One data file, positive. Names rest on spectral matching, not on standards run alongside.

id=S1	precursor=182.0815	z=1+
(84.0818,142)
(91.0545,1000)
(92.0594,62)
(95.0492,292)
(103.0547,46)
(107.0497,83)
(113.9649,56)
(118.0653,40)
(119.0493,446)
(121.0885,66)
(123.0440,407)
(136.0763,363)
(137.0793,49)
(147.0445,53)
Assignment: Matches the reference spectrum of Tyrosine. Formula C9H11NO3, ion [M+H]+, structure NC(Cc1ccc(O)cc1)C(=O)O. Belongs to Organic acids and derivatives > Carboxylic acids and derivatives. Observed at 0.9 min.
Assigned peaks: 147.0445 = C9H7O2+; 136.0763 = C8H10NO+ tyrosine immonium; 123.0440 = C7H7O2+; 119.0493 = C8H7O+; 107.0497 = C7H7O+ hydroxybenzyl; 95.0492 = C6H7O+ from *c1ccc(O)cc1; 91.0545 = C7H7+ benzyl/tropylium

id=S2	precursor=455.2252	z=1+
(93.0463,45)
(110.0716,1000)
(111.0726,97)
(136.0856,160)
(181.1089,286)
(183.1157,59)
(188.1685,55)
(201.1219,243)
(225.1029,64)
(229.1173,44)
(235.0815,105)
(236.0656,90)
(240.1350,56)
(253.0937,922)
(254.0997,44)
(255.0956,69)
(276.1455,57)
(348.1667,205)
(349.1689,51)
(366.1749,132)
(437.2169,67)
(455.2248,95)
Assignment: Likely formula C19H30N6O7 ([M+H]+, ion C19H31N6O7+). Class: Polypeptides. Observed at 1.1 min.
Assigned peaks: 455.2248 = C19H31N6O7+ (precursor); 437.2169 = C19H29N6O6+; 348.1667 = C16H22N5O4+; 253.0937 = C10H13N4O4+; 240.1350 = C11H18N3O3+; 225.1029 = C14H13N2O+; 181.1089 = C8H13N4O+; 110.0716 = C5H8N3+

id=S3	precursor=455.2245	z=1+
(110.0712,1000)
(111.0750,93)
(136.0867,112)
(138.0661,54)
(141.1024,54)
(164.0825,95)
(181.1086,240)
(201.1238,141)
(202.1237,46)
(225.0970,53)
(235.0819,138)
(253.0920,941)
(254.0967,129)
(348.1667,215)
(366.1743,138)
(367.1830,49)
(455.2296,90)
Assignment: Likely formula C19H30N6O7 ([M+H]+, ion C19H31N6O7+). Class: Polypeptides. Observed at 1.1 min.
Assigned peaks: 455.2296 = C19H31N6O7+ (precursor); 348.1667 = C16H22N5O4+; 225.0970 = C8H17O7+; 202.1237 = C13H16NO+; 201.1238 = C9H17N2O3+; 181.1086 = C8H13N4O+; 164.0825 = C8H10N3O+; 141.1024 = C7H13N2O+; 138.0661 = C6H8N3O+; 136.0867 = C7H10N3+; 110.0712 = C5H8N3+

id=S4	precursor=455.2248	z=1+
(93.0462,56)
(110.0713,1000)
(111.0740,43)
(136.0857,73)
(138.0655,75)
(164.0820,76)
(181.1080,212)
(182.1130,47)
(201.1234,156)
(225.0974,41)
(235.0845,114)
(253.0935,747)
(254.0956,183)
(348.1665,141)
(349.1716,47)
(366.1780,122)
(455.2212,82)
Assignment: Likely formula C19H30N6O7 ([M+H]+, ion C19H31N6O7+). Class: Polypeptides. Observed at 1.1 min.
Assigned peaks: 455.2212 = C19H31N6O7+ (precursor); 366.1780 = C16H24N5O5+; 348.1665 = C16H22N5O4+; 253.0935 = C10H13N4O4+; 201.1234 = C9H17N2O3+; 164.0820 = C8H10N3O+; 138.0655 = C6H8N3O+; 110.0713 = C5H8N3+

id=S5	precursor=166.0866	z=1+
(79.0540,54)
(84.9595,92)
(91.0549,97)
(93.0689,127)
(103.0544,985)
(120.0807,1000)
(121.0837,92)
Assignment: Phenylalanine, C9H11NO2, [M+H]+, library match (level 2). SMILES NC(Cc1ccccc1)C(=O)O. (Organic acids and derivatives > Carboxylic acids and derivatives). Observed at 1.3 min.
Assigned peaks: 103.0544 = C8H7+; 91.0549 = C7H7+ benzyl/tropylium; 79.0540 = C6H7+ from *c1ccccc1

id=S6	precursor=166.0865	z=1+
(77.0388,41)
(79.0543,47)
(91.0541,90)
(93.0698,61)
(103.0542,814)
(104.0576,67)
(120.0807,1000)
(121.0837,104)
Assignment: C9H11NO2, seen as [M+H]+. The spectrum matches Phenylalanine, NC(Cc1ccccc1)C(=O)O (MSI level 2). Belongs to Organic acids and derivatives > Carboxylic acids and derivatives. Observed at 1.3 min.
Assigned peaks: 103.0542 = C8H7+; 93.0698 = C7H9+ from *Cc1ccccc1; 91.0541 = C7H7+ benzyl/tropylium; 79.0543 = C6H7+ from *c1ccccc1

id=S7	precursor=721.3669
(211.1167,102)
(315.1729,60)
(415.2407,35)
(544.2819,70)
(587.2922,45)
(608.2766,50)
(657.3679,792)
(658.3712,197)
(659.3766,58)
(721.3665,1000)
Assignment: Not annotated. Observed at 1.7 min.

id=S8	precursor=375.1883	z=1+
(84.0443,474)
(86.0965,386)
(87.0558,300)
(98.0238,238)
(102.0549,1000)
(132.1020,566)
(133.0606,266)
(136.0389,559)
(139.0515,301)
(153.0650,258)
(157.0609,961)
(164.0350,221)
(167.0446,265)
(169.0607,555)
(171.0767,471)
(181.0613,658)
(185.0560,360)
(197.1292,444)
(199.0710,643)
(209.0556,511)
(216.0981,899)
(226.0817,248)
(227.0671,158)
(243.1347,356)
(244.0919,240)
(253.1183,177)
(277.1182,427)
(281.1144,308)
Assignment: Likely formula C15H26N4O7 ([M+H]+, ion C15H27N4O7+). Observed at 2.2 min.
Assigned peaks: 281.1144 = C13H17N2O5+; 277.1182 = C14H17N2O4+; 253.1183 = C12H17N2O4+; 244.0919 = C9H14N3O5+; 243.1347 = C11H19N2O4+; 227.0671 = C9H11N2O5+; 226.0817 = C9H12N3O4+; 216.0981 = C8H14N3O4+; 199.0710 = C8H11N2O4+; 197.1292 = C10H17N2O2+; 185.0560 = C7H9N2O4+; 181.0613 = C8H9N2O3+; 171.0767 = C7H11N2O3+; 169.0607 = C7H9N2O3+; 167.0446 = C7H7N2O3+; 164.0350 = C8H6NO3+; 157.0609 = C6H9N2O3+; 136.0389 = C7H6NO2+; 133.0606 = C4H9N2O3+; 132.1020 = C6H14NO2+; 102.0549 = C4H8NO2+; 98.0238 = C4H4NO2+; 87.0558 = C3H7N2O+; 86.0965 = C5H12N+; 84.0443 = C4H6NO+
Chance of each structure for C15H26N4O7 [M+H]+: Asn-Glu-Leu, CC(C)CC(NC(=O)C(CCC(=O)O)NC(=O)C(N)CC(N)=O)C(=O)O 0.13; Asn-Glu-Ile, CCC(C)C(NC(=O)C(CCC(=O)O)NC(=O)C(N)CC(N)=O)C(=O)O 0.09; not listed 0.78

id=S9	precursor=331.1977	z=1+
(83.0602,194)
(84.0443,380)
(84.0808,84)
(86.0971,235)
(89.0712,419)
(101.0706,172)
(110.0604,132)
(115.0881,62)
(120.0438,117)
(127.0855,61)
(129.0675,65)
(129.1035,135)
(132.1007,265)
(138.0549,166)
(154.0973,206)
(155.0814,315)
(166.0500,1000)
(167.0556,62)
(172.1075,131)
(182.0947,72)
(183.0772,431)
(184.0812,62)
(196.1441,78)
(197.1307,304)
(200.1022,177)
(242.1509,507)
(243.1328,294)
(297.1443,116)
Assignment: Likely formula C14H26N4O5 ([M+H]+, ion C14H27N4O5+). Observed at 2.3 min.
Assigned peaks: 242.1509 = C11H20N3O3+; 200.1022 = C8H14N3O3+; 196.1441 = C10H18N3O+; 183.0772 = C8H11N2O3+; 172.1075 = C7H14N3O2+; 166.0500 = C8H8NO3+; 155.0814 = C7H11N2O2+; 154.0973 = C7H12N3O+; 138.0549 = C7H8NO2+; 120.0438 = C7H6NO+; 110.0604 = C6H8NO+; 101.0706 = C4H9N2O+; 89.0712 = C3H9N2O+; 86.0971 = C5H12N+; 84.0808 = C5H10N+; 84.0443 = C4H6NO+; 83.0602 = C4H7N2+
Chance of each structure for C14H26N4O5 [M+H]+: Ala-Gln-Leu, CC(C)CC(NC(=O)C(CCC(N)=O)NC(=O)C(C)N)C(=O)O 0.27; Ala-Gln-Ile, CCC(C)C(NC(=O)C(CCC(N)=O)NC(=O)C(C)N)C(=O)O 0.05; not listed 0.68

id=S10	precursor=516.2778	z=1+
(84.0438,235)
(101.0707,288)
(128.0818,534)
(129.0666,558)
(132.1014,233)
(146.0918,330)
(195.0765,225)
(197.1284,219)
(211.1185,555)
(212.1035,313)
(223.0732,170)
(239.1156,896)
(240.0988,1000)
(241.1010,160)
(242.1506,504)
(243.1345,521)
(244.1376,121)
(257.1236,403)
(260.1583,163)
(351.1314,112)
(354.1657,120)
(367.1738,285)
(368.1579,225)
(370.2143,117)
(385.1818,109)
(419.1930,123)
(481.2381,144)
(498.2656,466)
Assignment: Likely formula C21H37N7O8 ([M+H]+, ion C21H38N7O8+). Class: Polypeptides. Observed at 2.4 min.
Assigned peaks: 498.2656 = C21H36N7O7+; 419.1930 = C20H27N4O6+; 385.1818 = C15H25N6O6+; 368.1579 = C15H22N5O6+; 354.1657 = C16H24N3O6+; 351.1314 = C17H21NO7+•; 242.1506 = C11H20N3O3+; 223.0732 = C11H7N6+; 212.1035 = C9H14N3O3+; 197.1284 = C10H17N2O2+; 195.0765 = C9H11N2O3+; 146.0918 = C5H12N3O2+; 132.1014 = C6H14NO2+; 129.0666 = C5H9N2O2+; 128.0818 = C5H10N3O+; 101.0707 = C4H9N2O+; 84.0438 = C4H6NO+
Chance of each structure for C21H37N7O8 [M+H]+: CC(C)CC(NC(=O)C(CCC(N)=O)NC(=O)C(CCC(N)=O)NC(=O)C(N)CCC(N)=O)C(=O)O (in silico) 0.07; CCC(C)C(NC(=O)C(CCC(N)=O)NC(=O)C(CCC(N)=O)NC(=O)C(N)CCC(N)=O)C(=O)O (in silico) 0.05; not listed 0.88

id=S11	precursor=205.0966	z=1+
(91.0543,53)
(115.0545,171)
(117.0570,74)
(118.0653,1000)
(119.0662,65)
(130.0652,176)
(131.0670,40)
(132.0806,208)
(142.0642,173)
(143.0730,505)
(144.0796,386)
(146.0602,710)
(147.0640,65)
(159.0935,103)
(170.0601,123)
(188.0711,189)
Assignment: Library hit: Tryptophan; C11H12N2O2; [M+H]+; NC(Cc1c[nH]c2ccccc12)C(=O)O. (Indoles and derivatives). Observed at 2.5 min.
Assigned peaks: 188.0711 = C11H10NO2+; 170.0601 = C11H8NO+; 146.0602 = C9H8NO+; 143.0730 = C10H9N+•; 132.0806 = C9H10N+ from *Cc1c[nH]c2ccccc12; 130.0652 = C9H8N+ indolylmethyl (quinolinium); 118.0653 = C8H8N+ from *c1c[nH]c2ccccc12; 115.0545 = C9H7+; 91.0543 = C7H7+

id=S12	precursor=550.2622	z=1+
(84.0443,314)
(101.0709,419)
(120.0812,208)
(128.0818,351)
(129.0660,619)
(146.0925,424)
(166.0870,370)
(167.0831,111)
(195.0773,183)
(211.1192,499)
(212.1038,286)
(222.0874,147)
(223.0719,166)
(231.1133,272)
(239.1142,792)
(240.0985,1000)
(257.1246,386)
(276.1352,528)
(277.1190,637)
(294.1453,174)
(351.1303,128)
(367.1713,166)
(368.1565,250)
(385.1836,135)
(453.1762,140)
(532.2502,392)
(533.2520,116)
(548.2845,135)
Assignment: Likely formula C24H35N7O8 ([M+H]+, ion C24H36N7O8+). Class: Polypeptides. Observed at 3.2 min.
Assigned peaks: 532.2502 = C24H34N7O7+; 453.1762 = C23H25N4O6+; 385.1836 = C15H25N6O6+; 368.1565 = C15H22N5O6+; 367.1713 = C15H23N6O5+; 351.1303 = C15H19N4O6+; 276.1352 = C14H18N3O3+; 231.1133 = C13H15N2O2+; 222.0874 = C10H12N3O3+; 212.1038 = C9H14N3O3+; 211.1192 = C9H15N4O2+; 195.0773 = C9H11N2O3+; 166.0870 = C9H12NO2+; 146.0925 = C5H12N3O2+; 129.0660 = C5H9N2O2+; 128.0818 = C5H10N3O+; 101.0709 = C4H9N2O+; 84.0443 = C4H6NO+
Chance of each structure for C24H35N7O8 [M+H]+: NC(=O)CCC(N)C(=O)NC(CCC(N)=O)C(=O)NC(CCC(N)=O)C(=O)NC(Cc1ccccc1)C(=O)O (in silico) 0.17; CC(NC(=O)CN)C(=O)NC(CCC(N)=O)C(=O)NC(CCC(N)=O)C(=O)NC(Cc1ccccc1)C(=O)O (in silico) 0.03; not listed 0.80

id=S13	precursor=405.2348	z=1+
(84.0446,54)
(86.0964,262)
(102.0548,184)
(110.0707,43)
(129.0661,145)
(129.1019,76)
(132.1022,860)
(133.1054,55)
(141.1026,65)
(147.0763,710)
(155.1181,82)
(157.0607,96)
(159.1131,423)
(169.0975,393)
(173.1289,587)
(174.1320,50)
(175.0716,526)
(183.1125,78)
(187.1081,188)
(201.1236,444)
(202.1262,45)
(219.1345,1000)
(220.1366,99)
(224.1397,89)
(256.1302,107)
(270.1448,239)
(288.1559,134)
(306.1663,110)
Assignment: Likely formula C17H32N4O7 ([M+H]+, ion C17H33N4O7+). Class: Polypeptides. Observed at 3.3 min.
Assigned peaks: 306.1663 = C12H24N3O6+; 288.1559 = C12H22N3O5+; 270.1448 = C12H20N3O4+; 256.1302 = C11H18N3O4+; 224.1397 = C11H18N3O2+; 219.1345 = C9H19N2O4+; 201.1236 = C9H17N2O3+; 187.1081 = C8H15N2O3+; 183.1125 = C9H15N2O2+; 175.0716 = C6H11N2O4+; 173.1289 = C8H17N2O2+; 169.0975 = C8H13N2O2+; 159.1131 = C7H15N2O2+; 157.0607 = C6H9N2O3+; 155.1181 = C8H15N2O+; 147.0763 = C5H11N2O3+; 141.1026 = C7H13N2O+; 132.1022 = C6H14NO2+; 129.0661 = C5H9N2O2+; 110.0707 = C5H8N3+; 102.0548 = C4H8NO2+; 86.0964 = C5H12N+; 84.0446 = C4H6NO+
Chance of each structure for C17H32N4O7 [M+H]+: CC(C)CC(NC(=O)C(CO)NC(=O)C(CO)NC(=O)C(N)C(C)C)C(=O)O (in silico) 0.09; CCC(C)C(NC(=O)C(CO)NC(=O)C(CO)NC(=O)C(N)C(C)C)C(=O)O (in silico) 0.06; not listed 0.85

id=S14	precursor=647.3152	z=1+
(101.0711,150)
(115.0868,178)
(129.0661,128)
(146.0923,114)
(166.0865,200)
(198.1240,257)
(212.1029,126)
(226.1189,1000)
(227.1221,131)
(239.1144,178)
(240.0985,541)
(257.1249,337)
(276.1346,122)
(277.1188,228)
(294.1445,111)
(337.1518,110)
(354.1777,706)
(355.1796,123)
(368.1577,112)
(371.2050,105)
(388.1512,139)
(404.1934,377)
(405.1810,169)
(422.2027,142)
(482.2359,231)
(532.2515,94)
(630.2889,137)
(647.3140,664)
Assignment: Likely formula C29H42N8O9 ([M+H]+, ion C29H43N8O9+). Class: Polypeptides. Observed at 3.4 min.
Assigned peaks: 647.3140 = C29H43N8O9+ (precursor); 630.2889 = C29H40N7O9+; 532.2515 = C24H34N7O7+; 482.2359 = C20H32N7O7+; 422.2027 = C19H28N5O6+; 405.1810 = C24H25N2O4+; 388.1512 = C19H22N3O6+; 368.1577 = C15H22N5O6+; 294.1445 = C14H20N3O4+; 276.1346 = C14H18N3O3+; 239.1144 = C10H15N4O3+; 226.1189 = C10H16N3O3+; 212.1029 = C9H14N3O3+; 198.1240 = C9H16N3O2+; 166.0865 = C9H12NO2+; 146.0923 = C5H12N3O2+; 129.0661 = C5H9N2O2+; 115.0868 = C5H11N2O+; 101.0711 = C4H9N2O+
Chance of each structure for C29H42N8O9 [M+H]+: NC(=O)CCC(NC(=O)C(CCC(N)=O)NC(=O)C(CCC(N)=O)NC(=O)C1CCCN1)C(=O)NC(Cc1ccccc1)C(=O)O (in silico) 0.23; NC(=O)CCC(N)C(=O)NC(CCC(N)=O)C(=O)NC(CCC(N)=O)C(=O)NC(Cc1ccccc1)C(=O)N1CCCC1C(=O)O 0.04; not listed 0.73

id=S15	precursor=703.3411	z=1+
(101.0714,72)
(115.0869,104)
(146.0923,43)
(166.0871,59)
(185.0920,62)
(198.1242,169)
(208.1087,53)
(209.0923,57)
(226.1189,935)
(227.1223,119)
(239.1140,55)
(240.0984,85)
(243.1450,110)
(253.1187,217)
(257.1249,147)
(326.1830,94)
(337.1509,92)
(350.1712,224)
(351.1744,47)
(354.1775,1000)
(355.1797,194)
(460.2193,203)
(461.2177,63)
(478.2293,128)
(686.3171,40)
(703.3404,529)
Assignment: Likely formula C32H46N8O10 ([M+H]+, ion C32H47N8O10+). Observed at 3.7 min.
Assigned peaks: 703.3404 = C32H47N8O10+ (precursor); 686.3171 = C32H44N7O10+; 478.2293 = C22H32N5O7+; 243.1450 = C10H19N4O3+; 226.1189 = C10H16N3O3+; 209.0923 = C10H13N2O3+; 208.1087 = C10H14N3O2+; 198.1242 = C9H16N3O2+; 185.0920 = C8H13N2O3+; 166.0871 = C9H12NO2+; 146.0923 = C5H12N3O2+; 115.0869 = C5H11N2O+; 101.0714 = C4H9N2O+
Chance of each structure for C32H46N8O10 [M+H]+: NC(=O)CCC(NC(=O)C1CCCN1)C(=O)NC(CCC(N)=O)C(=O)N1CCCC1C(=O)NC(CO)C(=O)NC(Cc1ccccc1)C(=O)O (in silico) 0.13; not listed 0.87

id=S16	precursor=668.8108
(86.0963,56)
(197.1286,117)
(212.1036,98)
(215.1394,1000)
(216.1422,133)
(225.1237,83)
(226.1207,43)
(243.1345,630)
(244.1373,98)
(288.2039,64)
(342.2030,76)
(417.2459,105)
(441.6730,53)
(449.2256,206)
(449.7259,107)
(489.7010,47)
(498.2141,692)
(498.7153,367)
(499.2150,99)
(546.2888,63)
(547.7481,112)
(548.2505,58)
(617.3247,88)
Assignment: Unassigned. Observed at 3.8 min.

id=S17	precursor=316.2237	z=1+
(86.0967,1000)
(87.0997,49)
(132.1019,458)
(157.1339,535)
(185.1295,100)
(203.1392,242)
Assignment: Likely formula C15H29N3O4 ([M+H]+, ion C15H30N3O4+). Observed at 3.9 min.
Assigned peaks: 203.1392 = C9H19N2O3+; 185.1295 = C9H17N2O2+; 157.1339 = C8H17N2O+; 132.1019 = C6H14NO2+; 86.0967 = C5H12N+
Chance of each structure for C15H29N3O4 [M+H]+: Leu-Ala-Leu, CC(C)CC(N)C(=O)NC(C)C(=O)NC(CC(C)C)C(=O)O 0.13; not listed 0.87

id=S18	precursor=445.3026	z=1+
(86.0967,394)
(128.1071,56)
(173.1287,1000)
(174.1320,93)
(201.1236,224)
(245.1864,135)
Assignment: Likely formula C21H40N4O6 ([M+H]+, ion C21H41N4O6+). Observed at 4.2 min.
Assigned peaks: 245.1864 = C12H25N2O3+; 201.1236 = C9H17N2O3+; 173.1287 = C8H17N2O2+; 128.1071 = C7H14NO+; 86.0967 = C5H12N+

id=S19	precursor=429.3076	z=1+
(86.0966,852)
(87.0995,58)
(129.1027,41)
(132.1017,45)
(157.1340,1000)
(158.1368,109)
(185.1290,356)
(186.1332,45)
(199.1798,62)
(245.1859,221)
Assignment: Likely formula C21H40N4O5 ([M+H]+, ion C21H41N4O5+). Class: Polypeptides. Observed at 4.2 min.
Assigned peaks: 245.1859 = C12H25N2O3+; 199.1798 = C11H23N2O+; 185.1290 = C9H17N2O2+; 157.1340 = C8H17N2O+; 132.1017 = C6H14NO2+; 86.0966 = C5H12N+
Chance of each structure for C21H40N4O5 [M+H]+: CC(C)CC(NC(=O)C(CC(C)C)NC(=O)C(CC(C)C)NC(=O)C(C)N)C(=O)O (in silico) 0.09; CCC(C)C(NC(=O)C(CC(C)C)NC(=O)C(CC(C)C)NC(=O)C(C)N)C(=O)O (in silico) 0.03; not listed 0.88

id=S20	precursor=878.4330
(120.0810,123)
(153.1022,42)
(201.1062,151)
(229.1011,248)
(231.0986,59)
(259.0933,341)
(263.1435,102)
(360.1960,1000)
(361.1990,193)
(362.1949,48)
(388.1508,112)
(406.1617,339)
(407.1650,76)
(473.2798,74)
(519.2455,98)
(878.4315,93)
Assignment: Unknown. Observed at 4.6 min.

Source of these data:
Sample origin: Kyphosus
MS platform: maXis
Run details: method: polar C18, ESI positive, DDA, maXis HD; extract: 50% MeOH/H2O; material: gut digesta; gut section: stomach
Project: Fishgut Samples from Kona June 2019
